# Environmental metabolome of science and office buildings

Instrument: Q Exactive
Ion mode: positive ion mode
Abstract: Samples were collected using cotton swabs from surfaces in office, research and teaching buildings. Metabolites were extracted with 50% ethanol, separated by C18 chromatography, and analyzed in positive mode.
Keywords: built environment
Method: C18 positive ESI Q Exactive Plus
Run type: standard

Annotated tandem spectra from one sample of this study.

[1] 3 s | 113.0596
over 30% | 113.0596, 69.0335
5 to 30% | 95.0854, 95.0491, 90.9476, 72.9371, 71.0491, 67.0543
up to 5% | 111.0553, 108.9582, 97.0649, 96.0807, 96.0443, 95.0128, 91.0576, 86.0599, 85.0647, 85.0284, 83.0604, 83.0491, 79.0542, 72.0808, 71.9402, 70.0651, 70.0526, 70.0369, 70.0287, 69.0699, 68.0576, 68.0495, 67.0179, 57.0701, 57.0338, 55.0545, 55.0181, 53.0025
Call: Composition C6H9O2+; not identified further. Estimated probability 1.00.
Peak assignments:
113.0596 precursor
95.0491 C6H7O+ (H2O lost)
85.0647 C5H9O+ (CO lost)
85.0284 C4H5O2+ (C2H4 lost)
71.0491 C4H7O+ (C2H2O lost)
69.0699 C5H9+ (CO2 lost)
69.0335 C4H5O+ (C2H4O lost)
67.0543 C5H7+ (CH2O2 lost)
57.0338 C3H5O+ (C3H4O lost)
Ranked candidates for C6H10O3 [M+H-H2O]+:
14% (Hydroxyethyl)methacrylate, C=C(C)C(=O)OCCO
86% not listed

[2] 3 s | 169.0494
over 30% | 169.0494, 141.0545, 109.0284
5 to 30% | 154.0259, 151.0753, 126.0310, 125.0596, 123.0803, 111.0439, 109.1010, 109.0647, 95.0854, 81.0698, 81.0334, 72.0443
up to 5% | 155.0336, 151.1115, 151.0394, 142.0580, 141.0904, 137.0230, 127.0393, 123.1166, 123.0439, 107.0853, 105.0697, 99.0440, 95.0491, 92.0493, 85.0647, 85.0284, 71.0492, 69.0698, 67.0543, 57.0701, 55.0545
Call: C8H9O4+; most likely C8H8O4 as [M+H]+. No structure assigned. Estimated probability 0.80.
Peak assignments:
169.0494 precursor
141.0545 C7H9O3+ (CO lost)
126.0310 C6H6O3+•
125.0596 C7H9O2+ (CO2 lost)
123.0439 C7H7O2+ (CH2O2 lost)
111.0439 C6H7O2+ (C2H2O2 lost)
109.0284 C6H5O2+ (C2H4O2 lost)
81.0698 C6H9+ (C2O4 lost)
81.0334 C5H5O+ (C3H4O3 lost)
67.0543 C5H7+
Ranked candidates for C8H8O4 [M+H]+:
30% 2,6-Dimethoxyquinone, COC1=CC(=O)C=C(OC)C1=O
17% 2,5-Dimethoxy-1,4-benzoquinone, COC1=CC(=O)C(OC)=CC1=O
9% 4,5-dimethoxycyclohexa-3,5-diene-1,2-dione, COC1=CC(=O)C(=O)C=C1OC
5% 3,5-dimethoxycyclohexa-3,5-diene-1,2-dione, COC1=CC(=O)C(=O)C(OC)=C1
39% not listed

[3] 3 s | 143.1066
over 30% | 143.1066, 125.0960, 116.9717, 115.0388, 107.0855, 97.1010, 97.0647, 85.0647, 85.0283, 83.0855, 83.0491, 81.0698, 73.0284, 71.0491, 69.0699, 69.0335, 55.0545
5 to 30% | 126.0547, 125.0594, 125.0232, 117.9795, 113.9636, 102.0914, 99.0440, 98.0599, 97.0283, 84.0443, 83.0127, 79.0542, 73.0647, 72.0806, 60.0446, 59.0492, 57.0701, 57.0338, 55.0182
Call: Composition C8H15O2+; not identified further. Estimated probability 1.00.
Peak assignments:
143.1066 precursor
125.0960 C8H13O+ (H2O lost)
107.0855 C8H11+ (2 H2O lost)
99.0440 C5H7O2+ (C3H8 lost)
97.1010 C7H13+ (CH2O2 lost)
97.0647 C6H9O+ (C2H6O lost)
85.0647 C5H9O+ (C3H6O lost)
85.0283 C4H5O2+ (C4H10 lost)
83.0855 C6H11+ (C2H4O2 lost)
83.0491 C5H7O+ (C3H8O lost)
81.0698 C6H9+ (C2H6O2 lost)
79.0542 C6H7+ (C2H8O2 lost)
73.0647 C4H9O+ (C4H6O lost)
73.0284 C3H5O2+ (C5H10 lost)
71.0491 C4H7O+ (C4H8O lost)
69.0699 C5H9+ (C3H6O2 lost)
69.0335 C4H5O+ (C4H10O lost)
59.0492 C3H7O+ (C5H8O lost)
57.0701 C4H9+ (C4H6O2 lost)
57.0338 C3H5O+ (C5H10O lost)
55.0545 C4H7+ (C4H8O2 lost)
55.0182 C3H3O+ (C5H12O lost)

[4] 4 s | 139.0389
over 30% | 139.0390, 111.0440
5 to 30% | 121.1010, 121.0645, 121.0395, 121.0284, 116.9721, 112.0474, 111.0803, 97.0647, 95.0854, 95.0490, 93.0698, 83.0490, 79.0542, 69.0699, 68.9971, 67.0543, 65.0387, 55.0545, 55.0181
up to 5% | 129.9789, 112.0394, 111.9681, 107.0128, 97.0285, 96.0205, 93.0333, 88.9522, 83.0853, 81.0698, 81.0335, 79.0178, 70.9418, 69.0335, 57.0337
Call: C7H7O3+; most likely C7H6O3 as [M+H]+. No structure assigned. Estimated probability 0.94.
Peak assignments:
139.0390 precursor
121.0284 C7H5O2+ (H2O lost)
111.0440 C6H7O2+ (CO lost)
97.0285 C5H5O2+ (C2H2O lost)
95.0490 C6H7O+ (CO2 lost)
93.0333 C6H5O+ (CH2O2 lost)
83.0490 C5H7O+ (C2O2 lost)
81.0335 C5H5O+ (C2H2O2 lost)
69.0335 C4H5O+ (C3H2O2 lost)
68.9971 C3HO2+ (C4H6O lost)
67.0543 C5H7+ (C2O3 lost)
65.0387 C5H5+ (C2H2O3 lost)
55.0545 C4H7+ (C3O3 lost)
55.0181 C3H3O+ (C4H4O2 lost)
Ranked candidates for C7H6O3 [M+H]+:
13% COC1=CC(=O)C=CC1=O
9% 4-methoxycyclohexa-3,5-diene-1,2-dione, COC1=CC(=O)C(=O)C=C1
7% 3-methoxy-[1,2]benzoquinone, COC1=CC=CC(=O)C1=O
5% 2-hydroxy-5-methylcyclohexa-2,5-diene-1,4-dione, CC1=CC(=O)C(O)=CC1=O
4% 4-(hydroxymethyl)cyclohexa-3,5-diene-1,2-dione, O=C1C=CC(CO)=CC1=O
62% not listed

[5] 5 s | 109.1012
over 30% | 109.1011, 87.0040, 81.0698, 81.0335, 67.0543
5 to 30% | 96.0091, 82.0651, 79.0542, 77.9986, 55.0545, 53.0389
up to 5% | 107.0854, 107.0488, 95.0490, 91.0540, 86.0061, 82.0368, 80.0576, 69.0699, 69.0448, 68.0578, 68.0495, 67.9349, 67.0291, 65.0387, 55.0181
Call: Composition C8H13+; not identified further. Estimated probability 1.00.
Peak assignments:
109.1011 precursor
81.0698 C6H9+ (C2H4 lost)
79.0542 C6H7+ (C2H6 lost)
67.0543 C5H7+ (C3H6 lost)
55.0545 C4H7+ (C4H6 lost)
53.0389 C4H5+ (C4H8 lost)

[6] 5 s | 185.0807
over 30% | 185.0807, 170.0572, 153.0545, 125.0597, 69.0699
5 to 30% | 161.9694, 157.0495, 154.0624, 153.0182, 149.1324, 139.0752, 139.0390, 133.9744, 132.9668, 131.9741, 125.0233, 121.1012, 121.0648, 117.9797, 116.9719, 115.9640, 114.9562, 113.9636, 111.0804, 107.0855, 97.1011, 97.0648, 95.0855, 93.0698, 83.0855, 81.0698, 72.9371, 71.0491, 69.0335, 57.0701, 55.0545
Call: Composition C9H13O4+; not identified further. Estimated probability 0.99.
Peak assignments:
185.0807 precursor
170.0572 C8H10O4+•
157.0495 C7H9O4+ (C2H4 lost)
154.0624 C8H10O3+•
153.0545 C8H9O3+ (CH4O lost)
139.0752 C8H11O2+ (CH2O2 lost)
139.0390 C7H7O3+ (C2H6O lost)
125.0597 C7H9O2+ (C2H4O2 lost)
125.0233 C6H5O3+ (C3H8O lost)
121.0648 C8H9O+ (CH2O2 + H2O lost)
111.0804 C7H11O+ (C2H2O3 lost)
107.0855 C8H11+ (CH2O4 lost)
97.1011 C7H13+ (C2O4 lost)
97.0648 C6H9O+ (C3H4O3 lost)
95.0855 C7H11+ (C2H2O4 lost)
93.0698 C7H9+ (C2H4O4 lost)
83.0855 C6H11+
81.0698 C6H9+
71.0491 C4H7O+
69.0699 C5H9+
69.0335 C4H5O+
57.0701 C4H9+
55.0545 C4H7+

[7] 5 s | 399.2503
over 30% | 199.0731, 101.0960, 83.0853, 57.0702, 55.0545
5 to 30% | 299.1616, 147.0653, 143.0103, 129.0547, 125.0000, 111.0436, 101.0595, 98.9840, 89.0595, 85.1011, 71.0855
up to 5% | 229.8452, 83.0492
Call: Tri(butoxyethyl)phosphate, CCCCOCCOP(=O)(OCCOCCCC)OCCOCCCC or a close isomer (C18H39O7P, [M+H]+). Estimated probability 0.94.
Peak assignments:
299.1616 C12H28O6P+
199.0731 C6H16O5P+
147.0653 C6H11O4+
143.0103 C2H8O5P+
129.0547 C6H9O3+
125.0000 C2H6O4P+
111.0436 C6H7O2+
101.0960 C6H13O+
101.0595 C5H9O2+
98.9840 H4O4P+
89.0595 C4H9O2+
85.1011 C6H13+
83.0853 C6H11+
83.0492 C5H7O+
71.0855 C5H11+
57.0702 C4H9+
55.0545 C4H7+
Ranked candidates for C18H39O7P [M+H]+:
47% Tri(butoxyethyl)phosphate, CCCCOCCOP(=O)(OCCOCCCC)OCCOCCCC
53% not listed

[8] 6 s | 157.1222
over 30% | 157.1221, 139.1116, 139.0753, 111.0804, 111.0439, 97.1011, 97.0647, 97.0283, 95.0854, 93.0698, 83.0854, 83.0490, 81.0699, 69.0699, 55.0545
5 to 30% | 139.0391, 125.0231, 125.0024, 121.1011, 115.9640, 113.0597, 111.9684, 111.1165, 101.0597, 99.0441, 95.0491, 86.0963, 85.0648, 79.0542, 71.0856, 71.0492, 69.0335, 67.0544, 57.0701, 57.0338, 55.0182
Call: C9H17O2+; most likely C9H16O2 as [M+H]+. No structure assigned. Estimated probability 0.94.
Peak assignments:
157.1221 precursor
139.1116 C9H15O+ (H2O lost)
121.1011 C9H13+ (2 H2O lost)
113.0597 C6H9O2+ (C3H8 lost)
111.1165 C8H15+ (CH2O2 lost)
111.0804 C7H11O+ (C2H6O lost)
101.0597 C5H9O2+ (C4H8 lost)
99.0441 C5H7O2+ (C4H10 lost)
97.1011 C7H13+ (C2H4O2 lost)
97.0647 C6H9O+ (C3H8O lost)
95.0854 C7H11+ (C2H6O2 lost)
95.0491 C6H7O+ (C3H10O lost)
93.0698 C7H9+ (C2H8O2 lost)
85.0648 C5H9O+ (C4H8O lost)
83.0854 C6H11+ (C3H6O2 lost)
83.0490 C5H7O+ (C4H10O lost)
81.0699 C6H9+ (C3H8O2 lost)
79.0542 C6H7+ (C3H10O2 lost)
71.0856 C5H11+ (C4H6O2 lost)
71.0492 C4H7O+ (C5H10O lost)
69.0699 C5H9+ (C4H8O2 lost)
69.0335 C4H5O+ (C5H12O lost)
67.0544 C5H7+ (C4H10O2 lost)
57.0701 C4H9+
57.0338 C3H5O+
55.0545 C4H7+
55.0182 C3H3O+
Ranked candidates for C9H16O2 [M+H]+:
7% Hept-trans-2-en-1-yl acetate, CCCCC=CCOC(C)=O
6% hex-2-en-1-yl propanoate, CCCC=CCOC(=O)CC
4% Delta-nonalactone, CCCCC1CCCC(=O)O1
3% Allyl hexanoate, C=CCOC(=O)CCCCC
80% not listed

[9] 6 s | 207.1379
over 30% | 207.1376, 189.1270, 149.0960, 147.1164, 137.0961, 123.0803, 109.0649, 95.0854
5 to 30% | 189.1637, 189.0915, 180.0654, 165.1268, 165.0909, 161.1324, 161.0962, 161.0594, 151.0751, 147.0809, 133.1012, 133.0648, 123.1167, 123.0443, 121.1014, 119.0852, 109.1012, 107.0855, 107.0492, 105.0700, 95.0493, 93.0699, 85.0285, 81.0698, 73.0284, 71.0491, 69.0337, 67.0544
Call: Composition C13H19O2+; not identified further. Estimated probability 0.99.
Peak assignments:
207.1376 precursor
189.1270 C13H17O+ (H2O lost)
165.1268 C11H17O+ (C2H2O lost)
165.0909 C10H13O2+ (C3H6 lost)
161.1324 C12H17+ (CH2O2 lost)
161.0962 C11H13O+ (C2H6O lost)
151.0751 C9H11O2+ (C4H8 lost)
149.0960 C10H13O+ (C3H6O lost)
147.1164 C11H15+ (C2H4O2 lost)
147.0809 C10H11O+ (C3H8O lost)
137.0961 C9H13O+ (C4H6O lost)
133.1012 C10H13+ (C3H6O2 lost)
133.0648 C9H9O+ (C4H10O lost)
123.1167 C9H15+ (C4H4O2 lost)
123.0803 C8H11O+ (C5H8O lost)
123.0443 C7H7O2+ (C6H12 lost)
121.1014 C9H13+ (C4H6O2 lost)
119.0852 C9H11+ (C4H8O2 lost)
109.1012 C8H13+ (C5H6O2 lost)
109.0649 C7H9O+ (C6H10O lost)
107.0855 C8H11+
107.0492 C7H7O+
105.0700 C8H9+
95.0854 C7H11+
95.0493 C6H7O+
93.0699 C7H9+
85.0285 C4H5O2+
81.0698 C6H9+
73.0284 C3H5O2+
71.0491 C4H7O+
69.0337 C4H5O+
67.0544 C5H7+

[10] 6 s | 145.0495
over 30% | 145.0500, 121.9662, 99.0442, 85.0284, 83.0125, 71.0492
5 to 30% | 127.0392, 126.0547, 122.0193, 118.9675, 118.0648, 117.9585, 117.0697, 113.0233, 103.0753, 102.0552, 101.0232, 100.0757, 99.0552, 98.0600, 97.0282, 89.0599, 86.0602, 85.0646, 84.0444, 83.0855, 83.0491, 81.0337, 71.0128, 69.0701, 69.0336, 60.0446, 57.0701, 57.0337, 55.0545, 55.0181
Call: Composition C6H9O4+; not identified further. Estimated probability 1.00.
Peak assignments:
145.0500 precursor
127.0392 C6H7O3+ (H2O lost)
113.0233 C5H5O3+ (CH4O lost)
101.0232 C4H5O3+ (C2H4O lost)
99.0442 C5H7O2+ (CH2O2 lost)
97.0282 C5H5O2+ (CH4O2 lost)
89.0599 C4H9O2+ (C2O2 lost)
85.0284 C4H5O2+ (C2H4O2 lost)
83.0491 C5H7O+ (CH2O3 lost)
83.0125 C4H3O2+ (C2H6O2 lost)
81.0337 C5H5O+ (CH2O2 + H2O lost)
71.0492 C4H7O+ (C2H2O3 lost)
71.0128 C3H3O2+ (C3H6O2 lost)
69.0336 C4H5O+ (C2H4O3 lost)
57.0701 C4H9+ (C2O4 lost)
57.0337 C3H5O+ (C3H4O3 lost)
55.0545 C4H7+ (C2H2O4 lost)
55.0181 C3H3O+ (C3H6O3 lost)

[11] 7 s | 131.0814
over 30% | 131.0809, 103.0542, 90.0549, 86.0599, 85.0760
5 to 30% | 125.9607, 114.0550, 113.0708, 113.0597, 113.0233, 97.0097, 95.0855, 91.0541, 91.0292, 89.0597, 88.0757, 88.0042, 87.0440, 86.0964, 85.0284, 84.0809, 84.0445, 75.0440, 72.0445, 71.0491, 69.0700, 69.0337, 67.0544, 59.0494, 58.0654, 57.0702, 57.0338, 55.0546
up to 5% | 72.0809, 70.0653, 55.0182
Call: Composition C5H11N2O2+; not identified further. Estimated probability 1.00.
Peak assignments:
131.0809 precursor
114.0550 C5H8NO2+ (NH3 lost)
113.0708 C5H9N2O+ (H2O lost)
90.0549 C3H8NO2+ (C2H3N lost)
89.0597 C4H9O2+ (CH2N2 lost)
88.0757 C4H10NO+ (HNCO lost)
87.0440 C4H7O2+ (CH4N2 lost)
86.0599 C4H8NO+ (CH3NO lost)
85.0760 C4H9N2+ (CH2O2 lost)
85.0284 C4H5O2+ (CH6N2 lost)
84.0445 C4H6NO+ (CH5NO lost)
75.0440 C3H7O2+ (C2H4N2 lost)
72.0809 C4H10N+ (CHNO2 lost)
72.0445 C3H6NO+ (C2H5NO lost)
71.0491 C4H7O+ (CH4N2O lost)
69.0337 C4H5O+ (CH6N2O lost)
59.0494 C3H7O+ (C2H4N2O lost)
58.0654 C3H8N+ (C2H3NO2 lost)
57.0702 C4H9+ (CH2N2O2 lost)
57.0338 C3H5O+ (C2H6N2O lost)
55.0546 C4H7+ (CH4N2O2 lost)
55.0182 C3H3O+ (C2H8N2O lost)

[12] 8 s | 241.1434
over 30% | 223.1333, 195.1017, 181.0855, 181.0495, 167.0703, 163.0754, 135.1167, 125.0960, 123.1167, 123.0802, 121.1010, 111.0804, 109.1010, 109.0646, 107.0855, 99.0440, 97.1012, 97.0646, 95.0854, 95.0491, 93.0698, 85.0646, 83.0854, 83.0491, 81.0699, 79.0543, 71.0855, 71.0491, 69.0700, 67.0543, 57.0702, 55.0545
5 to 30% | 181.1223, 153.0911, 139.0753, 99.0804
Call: C13H21O4+; most likely C13H20O4 as [M+H]+. No structure assigned. Estimated probability 0.90.
Peak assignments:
223.1333 C13H19O3+ (H2O lost)
195.1017 C11H15O3+ (C2H6O lost)
181.1223 C11H17O2+ (C2H4O2 lost)
181.0855 C10H13O3+ (C3H8O lost)
167.0703 C9H11O3+ (C4H10O lost)
163.0754 C10H11O2+ (C3H10O2 lost)
153.0911 C9H13O2+ (C4H8O2 lost)
139.0753 C8H11O2+
135.1167 C10H15+
125.0960 C8H13O+
123.1167 C9H15+
123.0802 C8H11O+
121.1010 C9H13+
111.0804 C7H11O+
109.1010 C8H13+
109.0646 C7H9O+
107.0855 C8H11+
99.0804 C6H11O+
99.0440 C5H7O2+
97.1012 C7H13+
97.0646 C6H9O+
95.0854 C7H11+
95.0491 C6H7O+
93.0698 C7H9+
85.0646 C5H9O+
83.0854 C6H11+
83.0491 C5H7O+
81.0699 C6H9+
79.0543 C6H7+
71.0855 C5H11+
71.0491 C4H7O+
69.0700 C5H9+
67.0543 C5H7+
57.0702 C4H9+
55.0545 C4H7+
